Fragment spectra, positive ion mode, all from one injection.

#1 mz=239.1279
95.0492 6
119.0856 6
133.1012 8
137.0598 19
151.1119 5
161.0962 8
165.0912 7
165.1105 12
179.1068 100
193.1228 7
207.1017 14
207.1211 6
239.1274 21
Ion C13H19O4+, likely [M+H]+ of C13H18O4; structure open. Estimated probability 0.96. RT = 7.8 min.
Peaks:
- 95.0492 C6H7O+
- 119.0856 C9H11+
- 137.0598 C8H9O2+
- 151.1119 C10H15O+ (C3H4O3 lost)
- 161.0962 C11H13O+ (C2H6O3 lost)
- 165.0912 C10H13O2+ (C3H6O2 lost)
- 179.1068 C11H15O2+ (C2H4O2 lost)
- 193.1228 C12H17O2+ (CH2O2 lost)
- 207.1017 C12H15O3+ (CH4O lost)
- 239.1274 precursor

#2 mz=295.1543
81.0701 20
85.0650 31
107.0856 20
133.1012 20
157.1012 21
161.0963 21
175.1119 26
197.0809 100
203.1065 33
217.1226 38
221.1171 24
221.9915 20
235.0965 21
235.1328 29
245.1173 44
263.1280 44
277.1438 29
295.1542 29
Ion C16H23O5+, likely [M+H]+ of C16H22O5; structure open. Estimated probability 0.79. RT = 7.9 min.
Peaks:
- 81.0701 C6H9+
- 85.0650 C5H9O+
- 107.0856 C8H11+
- 157.1012 C12H13+
- 161.0963 C11H13O+
- 175.1119 C12H15O+
- 197.0809 C10H13O4+ (C6H10O lost)
- 203.1065 C13H15O2+ (C3H8O3 lost)
- 217.1226 C14H17O2+ (C2H6O3 lost)
- 221.1171 C13H17O3+ (C3H6O2 lost)
- 235.0965 C13H15O4+ (C3H8O lost)
- 235.1328 C14H19O3+ (C2H4O2 lost)
- 245.1173 C15H17O3+ (CH6O2 lost)
- 263.1280 C15H19O4+ (CH4O lost)
- 277.1438 C16H21O4+ (H2O lost)
- 295.1542 precursor
Ranked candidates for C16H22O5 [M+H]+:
- COC1=C(OC)C(=O)C(CC=C(C)CCCO)=C(C)C1=O: 25%
- none of these: 75%

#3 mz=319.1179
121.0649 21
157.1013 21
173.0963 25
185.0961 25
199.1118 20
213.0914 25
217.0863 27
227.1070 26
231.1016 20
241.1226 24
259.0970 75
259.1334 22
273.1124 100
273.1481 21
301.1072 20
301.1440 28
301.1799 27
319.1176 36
Ion formula C17H19O6+; adduct and structure open. Estimated probability 0.99. RT = 7.9 min.
Peaks:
- 121.0649 C8H9O+
- 157.1013 C12H13+
- 173.0963 C12H13O+
- 185.0961 C13H13O+
- 199.1118 C14H15O+
- 213.0914 C14H13O2+
- 217.0863 C13H13O3+
- 227.1070 C15H15O2+ (C2H4O4 lost)
- 231.1016 C14H15O3+ (C3H4O3 lost)
- 241.1226 C16H17O2+ (CH2O4 lost)
- 259.0970 C15H15O4+ (C2H4O2 lost)
- 273.1124 C16H17O4+ (CH2O2 lost)
- 301.1072 C17H17O5+ (H2O lost)
- 319.1176 precursor

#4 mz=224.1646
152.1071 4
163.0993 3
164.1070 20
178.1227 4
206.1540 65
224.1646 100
Ion C13H22NO2+, likely [M+H]+ of C13H21NO2; structure open. Estimated probability 0.86. RT = 7.9 min.
Peaks:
- 152.1071 C9H14NO+ (C4H8O lost)
- 164.1070 C10H14NO+ (C3H8O lost)
- 178.1227 C11H16NO+ (C2H6O lost)
- 206.1540 C13H20NO+ (H2O lost)
- 224.1646 precursor

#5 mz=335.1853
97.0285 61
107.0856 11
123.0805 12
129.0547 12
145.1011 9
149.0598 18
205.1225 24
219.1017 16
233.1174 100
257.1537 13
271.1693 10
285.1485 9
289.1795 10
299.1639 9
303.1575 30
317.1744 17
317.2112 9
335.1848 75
Ion formula C19H27O5+; adduct and structure open. Estimated probability 1.00. RT = 7.9 min.
Peaks:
- 97.0285 C5H5O2+
- 107.0856 C8H11+
- 123.0805 C8H11O+
- 129.0547 C6H9O3+
- 149.0598 C9H9O2+
- 205.1225 C13H17O2+
- 219.1017 C13H15O3+
- 233.1174 C14H17O3+
- 257.1537 C17H21O2+ (C2H6O3 lost)
- 271.1693 C18H23O2+ (CH2O2 + H2O lost)
- 285.1485 C18H21O3+ (CH6O2 lost)
- 289.1795 C18H25O3+ (CH2O2 lost)
- 299.1639 C19H23O3+ (2 H2O lost)
- 317.1744 C19H25O4+ (H2O lost)
- 335.1848 precursor

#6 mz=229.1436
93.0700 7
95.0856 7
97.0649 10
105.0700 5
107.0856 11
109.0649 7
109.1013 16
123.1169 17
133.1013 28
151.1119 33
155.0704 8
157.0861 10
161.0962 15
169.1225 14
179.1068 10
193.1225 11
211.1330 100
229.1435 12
Ion C12H21O4+, likely [M+H]+ of C12H20O4; structure open. Estimated probability 0.99. RT = 7.9 min.
Peaks:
- 93.0700 C7H9+
- 95.0856 C7H11+
- 97.0649 C6H9O+
- 105.0700 C8H9+
- 107.0856 C8H11+
- 109.0649 C7H9O+
- 109.1013 C8H13+
- 123.1169 C9H15+
- 151.1119 C10H15O+ (C2H6O3 lost)
- 155.0704 C8H11O3+ (C4H10O lost)
- 157.0861 C8H13O3+ (C4H8O lost)
- 161.0962 C11H13O+ (CH8O3 lost)
- 169.1225 C10H17O2+ (C2H4O2 lost)
- 179.1068 C11H15O2+ (CH6O2 lost)
- 193.1225 C12H17O2+ (2 H2O lost)
- 211.1330 C12H19O3+ (H2O lost)
- 229.1435 precursor

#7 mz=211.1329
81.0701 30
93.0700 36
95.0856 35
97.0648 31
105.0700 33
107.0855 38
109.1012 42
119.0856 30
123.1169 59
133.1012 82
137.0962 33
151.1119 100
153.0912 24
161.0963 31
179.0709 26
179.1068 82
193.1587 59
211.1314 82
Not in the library, but it fragments like Methyl jasmonate (CCC=CCC1C(=O)CCC1CC(=O)OC) offset by -14.0157 = -CH2. Ion C12H19O3+, neutral C12H18O3. Treat the relationship as a lead only. May be an in-source fragment of scan 6. RT = 7.9 min.
Peaks:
- 81.0701 C6H9+
- 93.0700 C7H9+
- 95.0856 C7H11+
- 97.0648 C6H9O+
- 105.0700 C8H9+
- 107.0855 C8H11+
- 109.1012 C8H13+
- 119.0856 C9H11+ (C3H8O3 lost)
- 123.1169 C9H15+ (C3H4O3 lost)
- 137.0962 C9H13O+ (C3H6O2 lost)
- 151.1119 C10H15O+ (C2H4O2 lost)
- 161.0963 C11H13O+ (CH6O2 lost)
- 179.1068 C11H15O2+ (CH4O lost)
- 211.1314 precursor

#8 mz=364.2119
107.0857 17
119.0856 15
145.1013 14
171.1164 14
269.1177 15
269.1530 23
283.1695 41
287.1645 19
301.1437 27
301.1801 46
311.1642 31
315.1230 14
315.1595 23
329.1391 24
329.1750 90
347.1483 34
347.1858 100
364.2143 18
Ion C20H30NO5+, likely [M+NH4]+ of C20H26O5; structure open. Estimated probability 0.96. RT = 8.0 min.
Peaks:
- 107.0857 C8H11+
- 119.0856 C9H11+
- 171.1164 C13H15+
- 269.1177 C17H17O3+ (C3H13NO2 lost)
- 269.1530 C18H21O2+ (C2H9NO3 lost)
- 283.1695 C19H23O2+ (CH7NO3 lost)
- 287.1645 C18H23O3+ (C2H7NO2 lost)
- 301.1437 C18H21O4+ (C2H9NO lost)
- 301.1801 C19H25O3+ (CH5NO2 lost)
- 311.1642 C20H23O3+ (2 H2O + NH3 lost)
- 315.1595 C19H23O4+ (CH7NO lost)
- 329.1750 C20H25O4+ (H2O + NH3 lost)
- 347.1858 C20H27O5+ (NH3 lost)
- 364.2143 precursor

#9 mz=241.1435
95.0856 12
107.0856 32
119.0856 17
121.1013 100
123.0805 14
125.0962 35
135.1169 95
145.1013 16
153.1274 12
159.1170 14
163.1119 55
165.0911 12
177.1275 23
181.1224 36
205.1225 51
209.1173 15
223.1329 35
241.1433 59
Ion C13H21O4+, likely [M+H]+ of C13H20O4; structure open. Estimated probability 0.96. RT = 8.0 min.
Peaks:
- 95.0856 C7H11+
- 107.0856 C8H11+
- 119.0856 C9H11+
- 121.1013 C9H13+
- 123.0805 C8H11O+
- 125.0962 C8H13O+
- 135.1169 C10H15+
- 153.1274 C10H17O+ (C3H4O3 lost)
- 159.1170 C12H15+ (CH6O4 lost)
- 163.1119 C11H15O+ (C2H6O3 lost)
- 165.0911 C10H13O2+ (C3H8O2 lost)
- 177.1275 C12H17O+ (CH2O2 + H2O lost)
- 181.1224 C11H17O2+ (C2H4O2 lost)
- 205.1225 C13H17O2+ (2 H2O lost)
- 209.1173 C12H17O3+ (CH4O lost)
- 223.1329 C13H19O3+ (H2O lost)
- 241.1433 precursor

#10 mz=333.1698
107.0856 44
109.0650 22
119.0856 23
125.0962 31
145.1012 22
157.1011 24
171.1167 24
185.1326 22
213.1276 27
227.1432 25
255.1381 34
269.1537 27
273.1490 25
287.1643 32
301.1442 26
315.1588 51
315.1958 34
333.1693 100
Ion formula C19H25O5+; adduct and structure open. Estimated probability 1.00. RT = 8.0 min.
Peaks:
- 107.0856 C8H11+
- 109.0650 C7H9O+
- 119.0856 C9H11+
- 125.0962 C8H13O+
- 157.1011 C12H13+
- 171.1167 C13H15+
- 185.1326 C14H17+
- 213.1276 C15H17O+
- 227.1432 C16H19O+
- 255.1381 C17H19O2+ (C2H6O3 lost)
- 269.1537 C18H21O2+ (CH2O2 + H2O lost)
- 273.1490 C17H21O3+ (C2H4O2 lost)
- 287.1643 C18H23O3+ (CH2O2 lost)
- 301.1442 C18H21O4+ (CH4O lost)
- 315.1588 C19H23O4+ (H2O lost)
- 333.1693 precursor

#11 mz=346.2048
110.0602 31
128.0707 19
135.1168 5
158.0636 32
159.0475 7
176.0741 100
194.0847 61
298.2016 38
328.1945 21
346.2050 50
Tentative composition C17H32NO4S+. Estimated probability 0.87. RT = 8.0 min.
Peaks:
- 110.0602 C6H8NO+
- 128.0707 C6H10NO2+
- 135.1168 C10H15+
- 158.0636 C7H12NOS+
- 159.0475 C7H11O2S+
- 176.0741 C7H14NO2S+
- 194.0847 C7H16NO3S+
- 298.2016 C16H28NO4+ (CH4S lost)
- 328.1945 C17H30NO3S+ (H2O lost)
- 346.2050 precursor

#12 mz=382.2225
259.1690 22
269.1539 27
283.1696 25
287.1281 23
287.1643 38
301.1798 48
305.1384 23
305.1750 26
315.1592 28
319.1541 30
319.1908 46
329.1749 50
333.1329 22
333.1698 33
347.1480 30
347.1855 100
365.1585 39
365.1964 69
Ion C20H32NO6+, likely [M+NH4]+ of C20H28O6; structure open. Estimated probability 0.96. RT = 8.0 min.
Peaks:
- 259.1690 C17H23O2+
- 269.1539 C18H21O2+
- 283.1696 C19H23O2+ (CH9NO4 lost)
- 287.1281 C17H19O4+ (C3H13NO2 lost)
- 287.1643 C18H23O3+ (C2H9NO3 lost)
- 301.1798 C19H25O3+ (CH7NO3 lost)
- 305.1384 C17H21O5+ (C3H11NO lost)
- 305.1750 C18H25O4+ (C2H7NO2 lost)
- 315.1592 C19H23O4+ (CH9NO2 lost)
- 319.1541 C18H23O5+ (C2H9NO lost)
- 319.1908 C19H27O4+ (CH5NO2 lost)
- 329.1749 C20H25O4+ (2 H2O + NH3 lost)
- 333.1698 C19H25O5+ (CH7NO lost)
- 347.1855 C20H27O5+ (H2O + NH3 lost)
- 365.1964 C20H29O6+ (NH3 lost)

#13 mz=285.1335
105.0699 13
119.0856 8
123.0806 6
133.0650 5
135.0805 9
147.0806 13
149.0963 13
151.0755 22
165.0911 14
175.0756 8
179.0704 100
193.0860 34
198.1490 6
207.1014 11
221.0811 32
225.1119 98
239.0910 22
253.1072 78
Ion C14H21O6+, likely [M+H]+ of C14H20O6; structure open. Estimated probability 0.99. RT = 8.0 min.
Peaks:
- 105.0699 C8H9+
- 119.0856 C9H11+
- 123.0806 C8H11O+
- 133.0650 C9H9O+
- 135.0805 C9H11O+
- 147.0806 C10H11O+
- 149.0963 C10H13O+
- 151.0755 C9H11O2+
- 165.0911 C10H13O2+
- 175.0756 C11H11O2+
- 179.0704 C10H11O3+
- 193.0860 C11H13O3+ (C3H8O3 lost)
- 207.1014 C12H15O3+ (C2H6O3 lost)
- 221.0811 C12H13O4+ (C2H8O2 lost)
- 225.1119 C12H17O4+ (C2H4O2 lost)
- 239.0910 C12H15O5+ (C2H6O lost)
- 253.1072 C13H17O5+ (CH4O lost)

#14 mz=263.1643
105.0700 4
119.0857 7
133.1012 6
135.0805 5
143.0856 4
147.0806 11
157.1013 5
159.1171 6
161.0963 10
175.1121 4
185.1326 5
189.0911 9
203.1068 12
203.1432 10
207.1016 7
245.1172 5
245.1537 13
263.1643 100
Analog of Damsin (C=C1C(=O)OC2C1CCC(C)C1CCC(=O)C12C); mass difference +14.0157, +CH2. That gives C16H22O3 ([M+H]+). Treat the relationship as a lead only. RT = 8.1 min.
Peaks:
- 105.0700 C8H9+
- 119.0857 C9H11+
- 135.0805 C9H11O+
- 143.0856 C11H11+
- 147.0806 C10H11O+
- 157.1013 C12H13+
- 159.1171 C12H15+
- 161.0963 C11H13O+
- 175.1121 C12H15O+ (C4H8O2 lost)
- 185.1326 C14H17+ (C2H6O3 lost)
- 189.0911 C12H13O2+ (C4H10O lost)
- 203.1068 C13H15O2+ (C3H8O lost)
- 203.1432 C14H19O+ (C2H4O2 lost)
- 245.1537 C16H21O2+ (H2O lost)
- 263.1643 precursor

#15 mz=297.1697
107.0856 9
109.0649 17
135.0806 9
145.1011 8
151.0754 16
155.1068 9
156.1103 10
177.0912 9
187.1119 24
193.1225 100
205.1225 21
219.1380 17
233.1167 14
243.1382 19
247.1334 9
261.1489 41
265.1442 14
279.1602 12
Ion C16H25O5+, likely [M+H]+ of C16H24O5; structure open. Estimated probability 0.70. RT = 8.1 min.
Peaks:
- 107.0856 C8H11+
- 109.0649 C7H9O+
- 135.0806 C9H11O+
- 151.0754 C9H11O2+
- 155.1068 C9H15O2+
- 177.0912 C11H13O2+
- 187.1119 C13H15O+
- 193.1225 C12H17O2+
- 205.1225 C13H17O2+ (C3H8O3 lost)
- 219.1380 C14H19O2+ (C2H6O3 lost)
- 233.1167 C14H17O3+ (C2H8O2 lost)
- 243.1382 C16H19O2+ (3 H2O lost)
- 247.1334 C15H19O3+ (CH6O2 lost)
- 261.1489 C16H21O3+ (2 H2O lost)
- 265.1442 C15H21O4+ (CH4O lost)
- 279.1602 C16H23O4+ (H2O lost)

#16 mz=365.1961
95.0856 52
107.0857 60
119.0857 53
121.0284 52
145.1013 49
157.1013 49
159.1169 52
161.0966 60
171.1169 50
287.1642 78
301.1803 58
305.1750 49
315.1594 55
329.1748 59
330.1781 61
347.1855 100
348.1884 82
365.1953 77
Ion C20H29O6+, likely [M+H]+ of C20H28O6; structure open. Estimated probability 0.95. RT = 8.1 min.
Peaks:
- 95.0856 C7H11+
- 107.0857 C8H11+
- 119.0857 C9H11+
- 121.0284 C7H5O2+
- 157.1013 C12H13+
- 159.1169 C12H15+
- 161.0966 C11H13O+
- 171.1169 C13H15+
- 287.1642 C18H23O3+ (C2H6O3 lost)
- 301.1803 C19H25O3+ (CH2O2 + H2O lost)
- 305.1750 C18H25O4+ (C2H4O2 lost)
- 315.1594 C19H23O4+ (CH6O2 lost)
- 329.1748 C20H25O4+ (2 H2O lost)
- 347.1855 C20H27O5+ (H2O lost)
- 365.1953 precursor

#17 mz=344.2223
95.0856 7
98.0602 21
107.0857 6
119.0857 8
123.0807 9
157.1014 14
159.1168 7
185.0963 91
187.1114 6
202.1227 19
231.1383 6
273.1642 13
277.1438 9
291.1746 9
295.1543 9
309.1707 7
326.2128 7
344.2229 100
Ion formula C21H30NO3+; adduct and structure open. Estimated probability 1.00. RT = 8.1 min.
Peaks:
- 95.0856 C7H11+
- 98.0602 C5H8NO+
- 107.0857 C8H11+
- 119.0857 C9H11+
- 123.0807 C8H11O+
- 157.1014 C12H13+
- 159.1168 C12H15+
- 185.0963 C13H13O+
- 187.1114 C13H15O+
- 202.1227 C13H16NO+
- 231.1383 C15H19O2+
- 273.1642 C21H21+ (H9NO3 lost)
- 291.1746 C21H23O+ (2 H2O + NH3 lost)
- 326.2128 C21H28NO2+ (H2O lost)
- 344.2229 precursor

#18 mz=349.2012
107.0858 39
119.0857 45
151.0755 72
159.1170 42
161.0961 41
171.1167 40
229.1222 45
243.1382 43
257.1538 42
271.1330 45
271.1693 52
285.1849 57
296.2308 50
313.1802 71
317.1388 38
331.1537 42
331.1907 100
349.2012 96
Ion formula C20H29O5+; adduct and structure open. Estimated probability 1.00. RT = 8.1 min.
Peaks:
- 107.0858 C8H11+
- 119.0857 C9H11+
- 151.0755 C9H11O2+
- 159.1170 C12H15+
- 161.0961 C11H13O+
- 171.1167 C13H15+
- 229.1222 C15H17O2+
- 243.1382 C16H19O2+
- 257.1538 C17H21O2+ (C3H8O3 lost)
- 271.1330 C17H19O3+ (C3H10O2 lost)
- 271.1693 C18H23O2+ (C2H6O3 lost)
- 285.1849 C19H25O2+ (CH2O2 + H2O lost)
- 313.1802 C20H25O3+ (2 H2O lost)
- 331.1907 C20H27O4+ (H2O lost)
- 349.2012 precursor

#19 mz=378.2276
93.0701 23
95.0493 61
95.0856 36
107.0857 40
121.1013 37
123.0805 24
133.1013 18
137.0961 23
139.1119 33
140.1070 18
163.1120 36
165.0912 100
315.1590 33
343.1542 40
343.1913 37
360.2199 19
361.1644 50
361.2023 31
Ion C21H32NO5+, likely [M+NH4]+ of C21H28O5; structure open. Estimated probability 0.97. RT = 8.1 min.
Peaks:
- 93.0701 C7H9+
- 95.0493 C6H7O+
- 95.0856 C7H11+
- 107.0857 C8H11+
- 121.1013 C9H13+
- 123.0805 C8H11O+
- 137.0961 C9H13O+
- 139.1119 C9H15O+
- 163.1120 C11H15O+
- 165.0912 C10H13O2+
- 315.1590 C19H23O4+ (C2H9NO lost)
- 343.1913 C21H27O4+ (H2O + NH3 lost)
- 361.2023 C21H29O5+ (NH3 lost)

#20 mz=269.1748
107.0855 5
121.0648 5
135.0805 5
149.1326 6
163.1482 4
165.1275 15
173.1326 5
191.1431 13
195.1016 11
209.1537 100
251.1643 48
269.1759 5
Ion C15H25O4+, likely [M+H]+ of C15H24O4; structure open. Estimated probability 0.93. RT = 8.1 min.
Peaks:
- 107.0855 C8H11+
- 121.0648 C8H9O+
- 135.0805 C9H11O+
- 149.1326 C11H17+
- 163.1482 C12H19+
- 165.1275 C11H17O+
- 173.1326 C13H17+ (C2H8O4 lost)
- 191.1431 C13H19O+ (C2H6O3 lost)
- 195.1016 C11H15O3+ (C4H10O lost)
- 209.1537 C13H21O2+ (C2H4O2 lost)
- 251.1643 C15H23O3+ (H2O lost)
- 269.1759 precursor

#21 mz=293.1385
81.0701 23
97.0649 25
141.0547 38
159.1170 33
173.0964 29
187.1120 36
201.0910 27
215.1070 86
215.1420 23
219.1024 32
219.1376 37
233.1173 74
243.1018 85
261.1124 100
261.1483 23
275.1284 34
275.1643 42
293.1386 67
Ion formula C16H21O5+; adduct and structure open. Estimated probability 1.00. RT = 8.1 min.
Peaks:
- 81.0701 C6H9+
- 97.0649 C6H9O+
- 141.0547 C7H9O3+
- 159.1170 C12H15+
- 173.0964 C12H13O+
- 187.1120 C13H15O+
- 201.0910 C13H13O2+ (C3H8O3 lost)
- 215.1070 C14H15O2+ (C2H6O3 lost)
- 219.1024 C13H15O3+ (C3H6O2 lost)
- 219.1376 C14H19O2+ (C2H2O3 lost)
- 233.1173 C14H17O3+ (C2H4O2 lost)
- 243.1018 C15H15O3+ (CH6O2 lost)
- 261.1124 C15H17O4+ (CH4O lost)
- 275.1284 C16H19O4+ (H2O lost)
- 293.1386 precursor

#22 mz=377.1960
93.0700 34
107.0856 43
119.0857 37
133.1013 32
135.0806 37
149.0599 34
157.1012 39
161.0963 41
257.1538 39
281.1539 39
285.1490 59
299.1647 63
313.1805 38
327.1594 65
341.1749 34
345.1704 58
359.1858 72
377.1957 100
Ion formula C21H29O6+; adduct and structure open. Likely class: Prenol lipids. Estimated probability 1.00. RT = 8.1 min.
Peaks:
- 93.0700 C7H9+
- 107.0856 C8H11+
- 119.0857 C9H11+
- 135.0806 C9H11O+
- 149.0599 C9H9O2+
- 157.1012 C12H13+
- 161.0963 C11H13O+
- 257.1538 C17H21O2+
- 281.1539 C19H21O2+ (C2H8O4 lost)
- 285.1490 C18H21O3+ (C3H8O3 lost)
- 299.1647 C19H23O3+ (C2H6O3 lost)
- 313.1805 C20H25O3+ (CH2O2 + H2O lost)
- 327.1594 C20H23O4+ (CH6O2 lost)
- 341.1749 C21H25O4+ (2 H2O lost)
- 345.1704 C20H25O5+ (CH4O lost)
- 359.1858 C21H27O5+ (H2O lost)
- 377.1957 precursor

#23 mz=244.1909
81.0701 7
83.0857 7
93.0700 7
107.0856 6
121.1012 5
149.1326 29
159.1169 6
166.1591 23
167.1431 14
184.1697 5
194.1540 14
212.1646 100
Ion C13H26NO3+, likely [M+H]+ of C13H25NO3; structure open. Likely class: Fatty Acyls. Estimated probability 1.00. RT = 8.1 min.
Peaks:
- 81.0701 C6H9+
- 83.0857 C6H11+
- 93.0700 C7H9+
- 107.0856 C8H11+
- 121.1012 C9H13+
- 149.1326 C11H17+ (C2H9NO3 lost)
- 159.1169 C12H15+ (CH11NO3 lost)
- 166.1591 C11H20N+ (C2H6O3 lost)
- 167.1431 C11H19O+ (C2H7NO2 lost)
- 184.1697 C11H22NO+ (C2H4O2 lost)
- 194.1540 C12H20NO+ (CH6O2 lost)
- 212.1646 C12H22NO2+ (CH4O lost)

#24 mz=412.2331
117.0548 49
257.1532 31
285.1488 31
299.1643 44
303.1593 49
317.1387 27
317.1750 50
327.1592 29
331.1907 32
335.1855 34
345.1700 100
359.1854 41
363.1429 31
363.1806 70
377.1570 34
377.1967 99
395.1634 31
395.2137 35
Ion C21H34NO7+, likely [M+NH4]+ of C21H30O7; structure open. Estimated probability 0.97. RT = 8.2 min.
Peaks:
- 117.0548 C5H9O3+
- 285.1488 C18H21O3+
- 299.1643 C19H23O3+
- 303.1593 C18H23O4+
- 317.1387 C18H21O5+ (C3H13NO2 lost)
- 317.1750 C19H25O4+ (C2H9NO3 lost)
- 327.1592 C20H23O4+ (CH11NO3 lost)
- 331.1907 C20H27O4+ (CH7NO3 lost)
- 335.1855 C19H27O5+ (C2H7NO2 lost)
- 345.1700 C20H25O5+ (CH9NO2 lost)
- 359.1854 C21H27O5+ (2 H2O + NH3 lost)
- 363.1806 C20H27O6+ (CH7NO lost)
- 377.1967 C21H29O6+ (H2O + NH3 lost)

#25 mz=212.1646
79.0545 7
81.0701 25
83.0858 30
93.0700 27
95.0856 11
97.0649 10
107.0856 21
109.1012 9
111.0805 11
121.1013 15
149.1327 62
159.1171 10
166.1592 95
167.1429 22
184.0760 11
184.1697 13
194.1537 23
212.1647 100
Ion formula C12H22NO2+; adduct and structure open. Estimated probability 1.00. RT = 8.2 min.
Peaks:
- 79.0545 C6H7+
- 81.0701 C6H9+
- 83.0858 C6H11+
- 93.0700 C7H9+
- 95.0856 C7H11+
- 97.0649 C6H9O+
- 107.0856 C8H11+
- 109.1012 C8H13+
- 111.0805 C7H11O+
- 121.1013 C9H13+ (C3H9NO2 lost)
- 149.1327 C11H17+ (CH5NO2 lost)
- 159.1171 C12H15+ (2 H2O + NH3 lost)
- 166.1592 C11H20N+ (CH2O2 lost)
- 167.1429 C11H19O+ (CH3NO lost)
- 184.1697 C11H22NO+ (CO lost)
- 194.1537 C12H20NO+ (H2O lost)
- 212.1647 precursor

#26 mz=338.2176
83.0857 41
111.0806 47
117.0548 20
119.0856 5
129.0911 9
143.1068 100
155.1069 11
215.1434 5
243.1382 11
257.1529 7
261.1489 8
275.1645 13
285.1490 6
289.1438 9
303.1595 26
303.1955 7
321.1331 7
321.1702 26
Ion C15H32NO7+, likely [M+NH4]+ of C15H28O7; structure open. Estimated probability 0.99. RT = 8.2 min.
Peaks:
- 83.0857 C6H11+
- 111.0806 C7H11O+
- 117.0548 C5H9O3+
- 119.0856 C9H11+
- 129.0911 C7H13O2+
- 143.1068 C8H15O2+
- 155.1069 C9H15O2+

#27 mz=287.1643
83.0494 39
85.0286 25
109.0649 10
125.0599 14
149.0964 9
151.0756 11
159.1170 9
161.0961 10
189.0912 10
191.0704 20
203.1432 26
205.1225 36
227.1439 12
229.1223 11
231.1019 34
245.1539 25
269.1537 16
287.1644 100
Ion formula C18H23O3+; adduct and structure open. Estimated probability 0.99. RT = 8.2 min.
Peaks:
- 83.0494 C5H7O+
- 85.0286 C4H5O2+
- 109.0649 C7H9O+
- 125.0599 C7H9O2+
- 149.0964 C10H13O+
- 151.0756 C9H11O2+
- 159.1170 C12H15+
- 161.0961 C11H13O+
- 189.0912 C12H13O2+ (C6H10O lost)
- 191.0704 C11H11O3+ (C7H12 lost)
- 203.1432 C14H19O+ (C4H4O2 lost)
- 205.1225 C13H17O2+ (C5H6O lost)
- 227.1439 C16H19O+ (C2H4O2 lost)
- 229.1223 C15H17O2+ (C3H6O lost)
- 231.1019 C14H15O3+ (C4H8 lost)
- 245.1539 C16H21O2+ (C2H2O lost)
- 269.1537 C18H21O2+ (H2O lost)
- 287.1644 precursor

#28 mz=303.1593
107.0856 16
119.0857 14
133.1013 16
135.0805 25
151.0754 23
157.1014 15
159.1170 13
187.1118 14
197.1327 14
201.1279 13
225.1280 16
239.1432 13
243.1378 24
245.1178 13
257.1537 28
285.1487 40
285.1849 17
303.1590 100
Ion formula C18H23O4+; adduct and structure open. Estimated probability 1.00. RT = 8.2 min.
Peaks:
- 107.0856 C8H11+
- 119.0857 C9H11+
- 135.0805 C9H11O+
- 151.0754 C9H11O2+
- 157.1014 C12H13+
- 159.1170 C12H15+
- 187.1118 C13H15O+
- 197.1327 C15H17+
- 201.1279 C14H17O+
- 225.1280 C16H17O+ (C2H6O3 lost)
- 239.1432 C17H19O+ (CH2O2 + H2O lost)
- 243.1378 C16H19O2+ (C2H4O2 lost)
- 245.1178 C15H17O3+ (C3H6O lost)
- 257.1537 C17H21O2+ (CH2O2 lost)
- 285.1487 C18H21O3+ (H2O lost)
- 303.1590 precursor

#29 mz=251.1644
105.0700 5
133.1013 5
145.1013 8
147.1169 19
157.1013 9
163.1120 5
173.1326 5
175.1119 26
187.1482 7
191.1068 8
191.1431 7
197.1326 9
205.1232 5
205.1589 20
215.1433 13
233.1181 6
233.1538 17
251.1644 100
Ion C15H23O3+, likely [M+H]+ of C15H22O3; structure open. Estimated probability 0.92. RT = 8.2 min.
Peaks:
- 105.0700 C8H9+
- 147.1169 C11H15+
- 157.1013 C12H13+ (C3H10O3 lost)
- 163.1120 C11H15O+ (C4H8O2 lost)
- 173.1326 C13H17+ (C2H6O3 lost)
- 175.1119 C12H15O+ (C3H8O2 lost)
- 187.1482 C14H19+ (CH2O2 + H2O lost)
- 191.1068 C12H15O2+ (C3H8O lost)
- 191.1431 C13H19O+ (C2H4O2 lost)
- 197.1326 C15H17+ (3 H2O lost)
- 205.1232 C13H17O2+ (C2H6O lost)
- 205.1589 C14H21O+ (CH2O2 lost)
- 215.1433 C15H19O+ (2 H2O lost)
- 233.1538 C15H21O2+ (H2O lost)
- 251.1644 precursor

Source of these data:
Source given for the study: Ocean Environmental Samples
Instrument: Q Exactive
Method: Q Exactive
Study: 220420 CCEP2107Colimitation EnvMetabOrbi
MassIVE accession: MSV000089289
